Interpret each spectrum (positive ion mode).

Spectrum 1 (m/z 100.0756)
44.0499,1000 C2H6N+ (C3H4O lost)
55.0542,608 C4H7+ (CH3NO lost)
55.0814,21
56.0494,84 C3H6N+ (C2H4O lost)
58.0291,455 C2H4NO+ (C3H6 lost)
58.0653,70 C3H8N+ (C2H2O lost)
69.0334,54 C4H5O+ (CH5N lost)
72.0785,84
83.0722,52
100.0748,566 C5H10NO+ (precursor)
Annotation?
Ion C5H10NO+, likely [M+H]+ of C5H9NO; structure open. RT = 6219 s

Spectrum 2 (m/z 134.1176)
58.0652,78 C3H8N+ (C3H8O2 lost)
64.9260,217
86.0958,1000 C5H12N+ (CH4O2 lost)
105.9505,78
114.0351,155
What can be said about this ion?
Ion C6H16NO2+, likely [M+H]+ of C6H15NO2; structure open. RT = 2596 s

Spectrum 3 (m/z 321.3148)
43.0178,197 C2H3O+
45.0333,122 C2H5O+
57.0701,125 C4H9+
69.0696,499 C5H9+
71.0856,450 C5H11+
83.0832,122
89.0598,236
95.0851,249 C7H11+
97.1010,530 C7H13+
109.1017,307 C8H13+
111.0786,174
111.1159,380 C8H15+
121.1006,657 C9H13+
123.1166,1000 C9H15+
125.1306,160
277.1856,209
303.1183,140
303.3029,328 C22H39+ (H2O lost)
Identity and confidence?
The ion is C22H41O+. RT = 6128 s

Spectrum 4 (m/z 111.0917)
41.0389,1000 C3H5+ (C3H6N2 lost)
43.0191,340
55.0543,340 C4H7+ (C2H4N2 lost)
56.0492,571 C3H6N+ (C3H5N lost)
67.0541,486 C5H7+ (CH4N2 lost)
70.0644,775 C4H8N+ (C2H3N lost)
77.0394,887
77.0675,36
81.0693,232
83.0597,287 C4H7N2+ (C2H4 lost)
91.0510,146
92.0503,323
94.0640,940
95.0604,703 C5H7N2+ (CH4 lost)
111.0904,844 C6H11N2+ (precursor)
Identity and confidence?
The ion is C6H11N2+. RT = 2849 s

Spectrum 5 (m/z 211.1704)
55.0539,983 C4H7+
57.0704,135 C4H9+
67.0547,743 C5H7+
69.0691,117 C5H9+
71.0475,114
79.0526,303
81.0706,1000 C6H9+
83.0858,648 C6H11+
91.0534,234 C7H7+
95.0849,873 C7H11+
97.1022,169
107.0835,256
109.1022,277
119.0832,94
133.1012,143 C10H13+ (C3H10O2 lost)
135.1170,81 C10H15+ (C3H8O2 lost)
153.0901,135 C9H13O2+ (C4H10 lost)
164.0888,184
Best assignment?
The ion is C13H23O2+. RT = 6126 s

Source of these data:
Species: Homo sapiens
Instrument: 6545 Q-TOF LC/MS
Study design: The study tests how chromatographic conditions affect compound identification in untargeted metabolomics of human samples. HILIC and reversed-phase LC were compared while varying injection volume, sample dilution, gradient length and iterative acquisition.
Sample metadata: dose: 10 uL injection
Title: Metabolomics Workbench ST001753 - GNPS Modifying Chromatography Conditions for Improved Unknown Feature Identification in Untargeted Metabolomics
